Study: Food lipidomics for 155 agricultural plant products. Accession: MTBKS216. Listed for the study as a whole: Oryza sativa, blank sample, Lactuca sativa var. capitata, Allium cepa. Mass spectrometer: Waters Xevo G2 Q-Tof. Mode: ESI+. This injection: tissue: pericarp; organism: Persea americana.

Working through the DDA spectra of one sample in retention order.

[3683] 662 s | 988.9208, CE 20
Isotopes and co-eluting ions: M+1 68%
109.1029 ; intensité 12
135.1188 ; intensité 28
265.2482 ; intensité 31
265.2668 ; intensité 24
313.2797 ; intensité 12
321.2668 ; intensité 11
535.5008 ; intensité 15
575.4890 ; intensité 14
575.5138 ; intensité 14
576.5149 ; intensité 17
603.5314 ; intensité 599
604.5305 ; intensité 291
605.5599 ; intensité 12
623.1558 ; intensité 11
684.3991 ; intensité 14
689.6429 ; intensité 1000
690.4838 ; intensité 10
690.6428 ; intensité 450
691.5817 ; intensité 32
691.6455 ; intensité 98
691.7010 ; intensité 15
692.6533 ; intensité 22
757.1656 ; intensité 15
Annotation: Ion formula C63H122NO6+; adduct and structure open. Likely class: Glycerolipids.
Peak assignments: m/z 603.5314 C39H71O4+ | m/z 604.5305 C38H70NO4+ | m/z 689.6429 C45H85O4+ | m/z 690.6428 C44H84NO4+

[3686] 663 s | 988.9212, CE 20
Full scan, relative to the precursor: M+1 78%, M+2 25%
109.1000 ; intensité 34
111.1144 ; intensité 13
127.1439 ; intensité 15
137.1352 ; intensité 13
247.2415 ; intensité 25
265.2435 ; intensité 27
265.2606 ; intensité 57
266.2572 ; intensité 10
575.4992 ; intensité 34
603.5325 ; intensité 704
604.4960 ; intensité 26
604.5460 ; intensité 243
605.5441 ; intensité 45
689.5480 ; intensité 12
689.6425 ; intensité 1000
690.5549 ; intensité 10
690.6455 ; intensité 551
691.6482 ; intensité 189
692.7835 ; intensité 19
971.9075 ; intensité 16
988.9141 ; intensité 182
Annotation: Level 3: TG 60:2 | C63H118O6 | [M+NH4]+. Sum composition; the individual chains are not resolved.
Peak assignments: m/z 603.5325 C39H71O4+ | m/z 604.5460 C39H72O4+• | m/z 689.6425 C45H85O4+

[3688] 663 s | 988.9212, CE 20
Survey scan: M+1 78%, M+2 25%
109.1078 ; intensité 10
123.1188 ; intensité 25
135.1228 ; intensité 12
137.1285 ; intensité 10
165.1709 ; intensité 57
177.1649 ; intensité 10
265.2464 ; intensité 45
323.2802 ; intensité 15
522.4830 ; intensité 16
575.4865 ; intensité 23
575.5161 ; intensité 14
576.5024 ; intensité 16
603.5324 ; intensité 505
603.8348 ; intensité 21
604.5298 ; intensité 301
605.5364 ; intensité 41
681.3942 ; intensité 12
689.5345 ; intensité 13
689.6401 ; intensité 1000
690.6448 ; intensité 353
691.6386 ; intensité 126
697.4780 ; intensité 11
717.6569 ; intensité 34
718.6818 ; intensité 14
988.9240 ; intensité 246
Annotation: Ion formula C63H122NO6+; adduct and structure open.
Peak assignments: m/z 603.5324 C39H71O4+ | m/z 604.5298 C38H70NO4+ | m/z 689.6401 C45H85O4+ | m/z 988.9240 precursor

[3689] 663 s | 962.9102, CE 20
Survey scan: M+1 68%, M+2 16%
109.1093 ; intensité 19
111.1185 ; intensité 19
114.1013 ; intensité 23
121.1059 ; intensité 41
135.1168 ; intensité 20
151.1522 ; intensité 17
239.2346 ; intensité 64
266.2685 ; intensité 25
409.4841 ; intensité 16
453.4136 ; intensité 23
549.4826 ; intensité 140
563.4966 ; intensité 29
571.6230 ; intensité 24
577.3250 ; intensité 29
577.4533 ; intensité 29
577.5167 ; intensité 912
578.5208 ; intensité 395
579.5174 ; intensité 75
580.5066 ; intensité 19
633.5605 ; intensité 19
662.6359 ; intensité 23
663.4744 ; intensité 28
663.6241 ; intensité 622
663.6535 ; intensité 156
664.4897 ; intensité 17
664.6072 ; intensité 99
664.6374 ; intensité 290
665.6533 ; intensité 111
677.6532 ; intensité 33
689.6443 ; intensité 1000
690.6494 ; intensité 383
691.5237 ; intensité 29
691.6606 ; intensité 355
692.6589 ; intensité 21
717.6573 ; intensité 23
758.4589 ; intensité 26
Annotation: triacylglycerol; TG 58:1; C61H116O6; [M+NH4]+.
Peak assignments: m/z 577.5167 C37H69O4+ | m/z 689.6443 C45H85O4+ | m/z 691.6606 C45H87O4+

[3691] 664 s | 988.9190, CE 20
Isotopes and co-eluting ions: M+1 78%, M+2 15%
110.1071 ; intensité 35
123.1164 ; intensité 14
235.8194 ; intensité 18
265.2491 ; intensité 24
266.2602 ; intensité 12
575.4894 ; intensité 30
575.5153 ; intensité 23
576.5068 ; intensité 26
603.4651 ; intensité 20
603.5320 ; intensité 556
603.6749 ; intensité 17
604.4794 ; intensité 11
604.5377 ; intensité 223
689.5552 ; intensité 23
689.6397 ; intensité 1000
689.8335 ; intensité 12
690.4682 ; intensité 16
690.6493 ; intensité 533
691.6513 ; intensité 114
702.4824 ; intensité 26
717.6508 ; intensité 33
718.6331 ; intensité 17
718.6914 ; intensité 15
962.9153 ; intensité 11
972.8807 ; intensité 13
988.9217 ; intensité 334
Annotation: Level 3: TG 60:2 | C63H118O6 | [M+NH4]+.
Peak assignments: m/z 603.5320 C39H71O4+ | m/z 988.9217 precursor

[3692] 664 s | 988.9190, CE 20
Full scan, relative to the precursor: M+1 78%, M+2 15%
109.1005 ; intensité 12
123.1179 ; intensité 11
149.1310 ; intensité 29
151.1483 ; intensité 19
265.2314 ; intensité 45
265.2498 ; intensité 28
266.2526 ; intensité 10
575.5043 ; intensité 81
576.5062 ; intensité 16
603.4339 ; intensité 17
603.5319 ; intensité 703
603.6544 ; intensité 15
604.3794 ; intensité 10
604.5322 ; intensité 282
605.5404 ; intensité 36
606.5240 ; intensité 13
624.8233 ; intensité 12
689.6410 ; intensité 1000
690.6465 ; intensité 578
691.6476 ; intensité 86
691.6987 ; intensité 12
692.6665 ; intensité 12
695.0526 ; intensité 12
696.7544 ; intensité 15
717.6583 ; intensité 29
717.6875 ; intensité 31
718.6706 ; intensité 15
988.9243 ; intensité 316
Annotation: Ion formula C63H122NO6+; adduct and structure open. Likely class: Glycerolipids.
Peak assignments: m/z 575.5043 C37H67O4+ | m/z 603.5319 C39H71O4+ | m/z 689.6410 C45H85O4+ | m/z 988.9243 precursor

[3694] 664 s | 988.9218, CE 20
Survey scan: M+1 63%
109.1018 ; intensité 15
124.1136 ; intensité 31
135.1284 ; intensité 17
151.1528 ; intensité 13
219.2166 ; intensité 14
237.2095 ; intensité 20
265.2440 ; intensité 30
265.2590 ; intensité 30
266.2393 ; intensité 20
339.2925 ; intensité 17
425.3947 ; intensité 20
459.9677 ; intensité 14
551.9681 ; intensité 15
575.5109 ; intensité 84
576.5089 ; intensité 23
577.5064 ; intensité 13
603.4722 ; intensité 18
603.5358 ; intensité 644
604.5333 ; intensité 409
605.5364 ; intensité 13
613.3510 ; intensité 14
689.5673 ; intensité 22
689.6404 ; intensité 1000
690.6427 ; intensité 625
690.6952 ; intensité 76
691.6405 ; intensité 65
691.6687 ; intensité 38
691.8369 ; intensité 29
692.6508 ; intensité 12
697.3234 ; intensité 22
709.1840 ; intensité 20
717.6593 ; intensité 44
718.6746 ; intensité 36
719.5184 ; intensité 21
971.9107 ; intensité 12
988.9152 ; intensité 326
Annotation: Ion formula C63H122NO6+; adduct and structure open. Likely class: Glycerolipids.
Peak assignments: m/z 603.5358 C39H71O4+ | m/z 604.5333 C38H70NO4+ | m/z 689.6404 C45H85O4+ | m/z 690.6427 C44H84NO4+ | m/z 988.9152 precursor

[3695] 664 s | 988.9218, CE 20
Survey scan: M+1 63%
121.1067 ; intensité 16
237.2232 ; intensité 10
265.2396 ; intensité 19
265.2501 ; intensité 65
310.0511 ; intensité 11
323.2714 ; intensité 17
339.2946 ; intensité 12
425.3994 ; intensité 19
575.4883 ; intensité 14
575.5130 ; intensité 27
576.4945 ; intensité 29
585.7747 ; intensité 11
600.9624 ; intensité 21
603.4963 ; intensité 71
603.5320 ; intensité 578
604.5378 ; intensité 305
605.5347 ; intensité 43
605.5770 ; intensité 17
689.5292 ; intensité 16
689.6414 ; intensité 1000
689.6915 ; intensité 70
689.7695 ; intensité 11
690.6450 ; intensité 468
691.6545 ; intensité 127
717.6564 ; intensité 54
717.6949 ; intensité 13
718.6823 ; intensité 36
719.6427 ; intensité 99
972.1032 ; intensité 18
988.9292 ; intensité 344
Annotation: triacylglycerol; TG 60:2; C63H118O6; [M+NH4]+. Only the total of carbons and double bonds is known.
Peak assignments: m/z 603.5320 C39H71O4+ | m/z 689.6414 C45H85O4+ | m/z 988.9292 precursor

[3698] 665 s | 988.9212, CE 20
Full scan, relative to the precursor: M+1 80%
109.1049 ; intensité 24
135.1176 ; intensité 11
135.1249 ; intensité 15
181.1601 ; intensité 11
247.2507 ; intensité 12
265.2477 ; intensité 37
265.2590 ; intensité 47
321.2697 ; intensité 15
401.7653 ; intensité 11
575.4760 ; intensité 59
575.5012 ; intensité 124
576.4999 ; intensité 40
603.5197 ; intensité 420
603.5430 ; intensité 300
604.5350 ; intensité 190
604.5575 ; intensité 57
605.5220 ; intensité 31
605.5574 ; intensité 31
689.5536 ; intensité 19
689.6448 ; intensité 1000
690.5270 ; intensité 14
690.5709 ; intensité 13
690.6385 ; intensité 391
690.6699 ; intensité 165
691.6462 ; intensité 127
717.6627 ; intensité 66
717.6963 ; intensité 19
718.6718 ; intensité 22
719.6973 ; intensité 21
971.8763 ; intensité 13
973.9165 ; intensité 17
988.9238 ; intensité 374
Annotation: Ion formula C63H122NO6+; adduct and structure open. Likely class: Glycerolipids.
Peak assignments: m/z 575.5012 C37H67O4+ | m/z 576.4999 C36H66NO4+ | m/z 603.5197 C38H69NO4+• | m/z 689.6448 C45H85O4+ | m/z 690.6385 C44H84NO4+ | m/z 988.9238 precursor

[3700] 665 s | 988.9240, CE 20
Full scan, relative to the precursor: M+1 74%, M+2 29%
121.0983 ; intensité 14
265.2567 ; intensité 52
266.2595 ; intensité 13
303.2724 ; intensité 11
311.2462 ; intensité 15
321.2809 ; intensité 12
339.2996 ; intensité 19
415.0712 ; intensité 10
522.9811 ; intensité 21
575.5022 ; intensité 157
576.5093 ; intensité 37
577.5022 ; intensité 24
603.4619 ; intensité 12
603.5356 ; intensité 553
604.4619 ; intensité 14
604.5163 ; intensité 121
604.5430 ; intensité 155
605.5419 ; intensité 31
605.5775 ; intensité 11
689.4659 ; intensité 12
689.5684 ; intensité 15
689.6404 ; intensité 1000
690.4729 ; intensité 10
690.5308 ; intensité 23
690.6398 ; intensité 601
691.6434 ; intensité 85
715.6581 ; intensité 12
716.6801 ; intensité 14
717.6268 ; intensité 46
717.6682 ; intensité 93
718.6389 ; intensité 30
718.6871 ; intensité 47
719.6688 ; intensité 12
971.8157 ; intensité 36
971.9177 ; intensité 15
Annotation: Ion formula C63H122NO6+; adduct and structure open. Likely class: Glycerolipids.
Peak assignments: m/z 575.5022 C37H67O4+ | m/z 603.5356 C39H71O4+ | m/z 604.5430 C39H72O4+• | m/z 689.6404 C45H85O4+ | m/z 690.6398 C44H84NO4+

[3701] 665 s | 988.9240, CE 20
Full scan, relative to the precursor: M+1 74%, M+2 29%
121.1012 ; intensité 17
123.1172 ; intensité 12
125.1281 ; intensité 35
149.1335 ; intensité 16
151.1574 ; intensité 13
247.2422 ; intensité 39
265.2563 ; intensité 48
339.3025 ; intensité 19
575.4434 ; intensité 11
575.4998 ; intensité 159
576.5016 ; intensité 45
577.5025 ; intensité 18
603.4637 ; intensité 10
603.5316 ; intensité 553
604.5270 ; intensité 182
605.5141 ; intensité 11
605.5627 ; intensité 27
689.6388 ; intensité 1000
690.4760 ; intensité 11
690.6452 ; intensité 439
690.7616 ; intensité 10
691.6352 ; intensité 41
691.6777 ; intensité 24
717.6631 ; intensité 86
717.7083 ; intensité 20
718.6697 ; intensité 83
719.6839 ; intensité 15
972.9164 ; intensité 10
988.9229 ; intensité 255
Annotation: Level 3: TG 60:2 | C63H118O6 | [M+NH4]+.
Peak assignments: m/z 575.4998 C37H67O4+ | m/z 603.5316 C39H71O4+ | m/z 604.5270 C38H70NO4+ | m/z 718.6697 C46H88NO4+ | m/z 988.9229 precursor

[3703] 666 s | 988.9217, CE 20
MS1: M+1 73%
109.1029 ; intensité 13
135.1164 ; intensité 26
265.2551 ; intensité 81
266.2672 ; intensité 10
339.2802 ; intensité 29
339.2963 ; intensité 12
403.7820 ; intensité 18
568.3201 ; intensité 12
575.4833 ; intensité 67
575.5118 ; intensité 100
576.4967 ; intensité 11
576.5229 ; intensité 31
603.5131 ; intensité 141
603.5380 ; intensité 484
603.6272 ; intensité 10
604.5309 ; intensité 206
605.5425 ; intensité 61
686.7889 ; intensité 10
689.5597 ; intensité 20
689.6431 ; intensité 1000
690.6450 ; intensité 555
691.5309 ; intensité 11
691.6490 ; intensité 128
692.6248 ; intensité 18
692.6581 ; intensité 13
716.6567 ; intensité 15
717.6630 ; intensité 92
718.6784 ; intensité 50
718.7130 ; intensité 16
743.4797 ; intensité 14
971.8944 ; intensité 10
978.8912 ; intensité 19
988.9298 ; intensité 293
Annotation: Ion formula C63H122NO6+; adduct and structure open. Likely class: Glycerolipids.
Peak assignments: m/z 603.5380 C39H71O4+ | m/z 604.5309 C38H70NO4+ | m/z 689.6431 C45H85O4+ | m/z 988.9298 precursor

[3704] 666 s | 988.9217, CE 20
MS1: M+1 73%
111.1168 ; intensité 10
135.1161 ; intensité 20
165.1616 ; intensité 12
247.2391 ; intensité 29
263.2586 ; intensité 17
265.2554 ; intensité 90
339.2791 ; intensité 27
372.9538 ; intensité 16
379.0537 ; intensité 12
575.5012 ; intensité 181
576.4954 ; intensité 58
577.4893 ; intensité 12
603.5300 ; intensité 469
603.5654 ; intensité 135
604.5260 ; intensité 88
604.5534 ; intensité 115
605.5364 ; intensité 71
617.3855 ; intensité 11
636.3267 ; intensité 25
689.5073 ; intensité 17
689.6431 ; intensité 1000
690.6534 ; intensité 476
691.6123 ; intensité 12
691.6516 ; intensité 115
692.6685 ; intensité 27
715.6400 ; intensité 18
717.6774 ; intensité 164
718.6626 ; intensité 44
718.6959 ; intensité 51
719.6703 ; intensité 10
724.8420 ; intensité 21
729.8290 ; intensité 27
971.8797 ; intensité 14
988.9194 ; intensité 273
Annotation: triacylglycerol; TG 60:2; C63H118O6; [M+NH4]+.
Peak assignments: m/z 575.5012 C37H67O4+ | m/z 576.4954 C36H66NO4+ | m/z 604.5534 C35H74NO6+ | m/z 689.6431 C45H85O4+ | m/z 717.6774 C47H89O4+ | m/z 988.9194 precursor

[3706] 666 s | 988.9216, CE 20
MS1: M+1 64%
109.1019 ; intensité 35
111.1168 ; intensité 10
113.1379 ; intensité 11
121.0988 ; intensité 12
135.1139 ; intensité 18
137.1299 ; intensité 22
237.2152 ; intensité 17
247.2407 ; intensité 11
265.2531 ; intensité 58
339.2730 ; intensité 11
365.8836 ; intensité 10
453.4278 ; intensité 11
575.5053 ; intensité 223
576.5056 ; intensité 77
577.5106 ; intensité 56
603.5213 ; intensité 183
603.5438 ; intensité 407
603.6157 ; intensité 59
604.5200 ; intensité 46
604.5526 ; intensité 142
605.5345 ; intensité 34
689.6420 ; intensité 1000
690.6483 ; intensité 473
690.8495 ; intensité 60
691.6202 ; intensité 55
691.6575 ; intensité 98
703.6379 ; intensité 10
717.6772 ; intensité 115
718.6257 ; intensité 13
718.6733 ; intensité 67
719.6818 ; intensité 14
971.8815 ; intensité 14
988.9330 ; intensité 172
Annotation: Ion formula C63H122NO6+; adduct and structure open. Likely class: Glycerolipids.
Peak assignments: m/z 265.2531 C18H33O+ | m/z 575.5053 C37H67O4+ | m/z 603.5213 C38H69NO4+• | m/z 604.5526 C35H74NO6+ | m/z 689.6420 C45H85O4+ | m/z 691.6202 C44H83O5+ | m/z 691.6575 C45H87O4+ | m/z 717.6772 C47H89O4+ | m/z 718.6733 C46H88NO4+ | m/z 988.9330 precursor

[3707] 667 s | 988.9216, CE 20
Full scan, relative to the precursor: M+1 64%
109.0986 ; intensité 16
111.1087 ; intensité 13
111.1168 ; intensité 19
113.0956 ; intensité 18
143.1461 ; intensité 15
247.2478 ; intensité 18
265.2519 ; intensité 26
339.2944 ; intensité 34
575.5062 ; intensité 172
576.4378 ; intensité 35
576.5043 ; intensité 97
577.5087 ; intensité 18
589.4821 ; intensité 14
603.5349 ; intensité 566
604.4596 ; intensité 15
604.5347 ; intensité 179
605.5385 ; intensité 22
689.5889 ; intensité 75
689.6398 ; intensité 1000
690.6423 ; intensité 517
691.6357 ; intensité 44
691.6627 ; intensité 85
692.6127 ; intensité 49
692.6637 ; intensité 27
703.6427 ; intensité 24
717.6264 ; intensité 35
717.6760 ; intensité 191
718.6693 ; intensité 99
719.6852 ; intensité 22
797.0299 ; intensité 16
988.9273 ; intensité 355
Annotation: Ion formula C63H122NO6+; adduct and structure open. Likely class: Glycerolipids.
Peak assignments: m/z 575.5062 C37H67O4+ | m/z 603.5349 C39H71O4+ | m/z 689.6398 C45H85O4+ | m/z 690.6423 C44H84NO4+ | m/z 691.6627 C45H87O4+ | m/z 717.6760 C47H89O4+ | m/z 718.6693 C46H88NO4+ | m/z 988.9273 precursor

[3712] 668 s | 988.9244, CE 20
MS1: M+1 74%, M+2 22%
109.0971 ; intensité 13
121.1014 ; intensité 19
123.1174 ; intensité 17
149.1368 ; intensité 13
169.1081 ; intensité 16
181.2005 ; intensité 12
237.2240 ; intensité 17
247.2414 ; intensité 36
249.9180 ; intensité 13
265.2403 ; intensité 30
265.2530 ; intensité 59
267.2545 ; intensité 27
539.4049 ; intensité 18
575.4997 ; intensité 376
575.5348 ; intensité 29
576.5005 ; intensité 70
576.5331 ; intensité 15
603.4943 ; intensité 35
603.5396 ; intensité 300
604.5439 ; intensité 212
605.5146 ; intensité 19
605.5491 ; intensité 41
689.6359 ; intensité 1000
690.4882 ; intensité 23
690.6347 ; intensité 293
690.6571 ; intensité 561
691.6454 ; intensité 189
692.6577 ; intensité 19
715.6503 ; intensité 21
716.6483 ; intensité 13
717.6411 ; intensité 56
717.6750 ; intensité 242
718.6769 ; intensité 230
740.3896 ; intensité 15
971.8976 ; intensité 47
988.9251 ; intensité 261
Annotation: Ion formula C63H122NO6+; adduct and structure open.
Peak assignments: m/z 265.2530 C18H33O+ | m/z 575.4997 C37H67O4+ | m/z 604.5439 C39H72O4+• | m/z 689.6359 C44H83NO4+• | m/z 717.6411 C46H85O5+ | m/z 717.6750 C47H89O4+ | m/z 971.8976 C63H119O6+ (loss of NH3) | m/z 988.9251 precursor

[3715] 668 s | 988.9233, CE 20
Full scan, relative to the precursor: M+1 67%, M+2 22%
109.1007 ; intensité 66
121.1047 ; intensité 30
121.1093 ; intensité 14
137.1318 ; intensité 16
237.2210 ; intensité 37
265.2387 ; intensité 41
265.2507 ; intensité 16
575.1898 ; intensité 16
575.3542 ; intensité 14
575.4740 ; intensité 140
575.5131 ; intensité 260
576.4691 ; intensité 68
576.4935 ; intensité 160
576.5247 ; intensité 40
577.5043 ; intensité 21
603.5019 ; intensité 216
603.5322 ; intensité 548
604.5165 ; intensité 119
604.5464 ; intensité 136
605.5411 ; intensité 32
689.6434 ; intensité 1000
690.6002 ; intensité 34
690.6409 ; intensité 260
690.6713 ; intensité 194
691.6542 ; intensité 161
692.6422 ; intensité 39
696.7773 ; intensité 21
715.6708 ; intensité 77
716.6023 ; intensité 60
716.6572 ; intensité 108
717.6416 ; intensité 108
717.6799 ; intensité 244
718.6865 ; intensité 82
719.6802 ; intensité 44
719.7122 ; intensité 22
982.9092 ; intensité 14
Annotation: Ion formula C63H122NO6+; adduct and structure open. Likely class: Glycerolipids.
Peak assignments: m/z 109.1007 C8H13+ | m/z 603.5322 C39H71O4+ | m/z 604.5464 C39H72O4+• | m/z 689.6434 C45H85O4+ | m/z 690.6409 C44H84NO4+ | m/z 716.6572 C46H86NO4+ | m/z 717.6416 C46H85O5+ | m/z 717.6799 C47H89O4+

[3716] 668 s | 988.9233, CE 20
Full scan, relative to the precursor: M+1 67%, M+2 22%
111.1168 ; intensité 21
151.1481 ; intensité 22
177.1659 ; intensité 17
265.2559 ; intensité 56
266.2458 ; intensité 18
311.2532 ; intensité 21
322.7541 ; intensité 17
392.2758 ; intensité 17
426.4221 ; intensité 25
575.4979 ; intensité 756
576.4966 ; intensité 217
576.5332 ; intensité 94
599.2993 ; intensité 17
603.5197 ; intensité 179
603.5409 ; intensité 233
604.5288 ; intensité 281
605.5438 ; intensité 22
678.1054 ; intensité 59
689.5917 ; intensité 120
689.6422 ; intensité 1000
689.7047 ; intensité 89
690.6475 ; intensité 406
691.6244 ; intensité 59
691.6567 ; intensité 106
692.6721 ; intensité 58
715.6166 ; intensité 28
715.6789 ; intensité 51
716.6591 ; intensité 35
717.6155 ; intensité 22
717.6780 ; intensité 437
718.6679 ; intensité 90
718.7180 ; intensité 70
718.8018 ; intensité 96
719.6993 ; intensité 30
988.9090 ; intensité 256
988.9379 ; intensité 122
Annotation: Ion formula C63H122NO6+; adduct and structure open. Likely class: Glycerolipids.
Peak assignments: m/z 576.4966 C36H66NO4+ | m/z 576.5332 C37H70NO3+ | m/z 603.5197 C38H69NO4+• | m/z 604.5288 C38H70NO4+ | m/z 689.5917 C43H79NO5+• | m/z 689.6422 C45H85O4+ | m/z 691.6244 C44H83O5+ | m/z 691.6567 C45H87O4+ | m/z 715.6789 C44H91O6+ | m/z 717.6780 C47H89O4+ | m/z 718.6679 C46H88NO4+ | m/z 988.9379 precursor
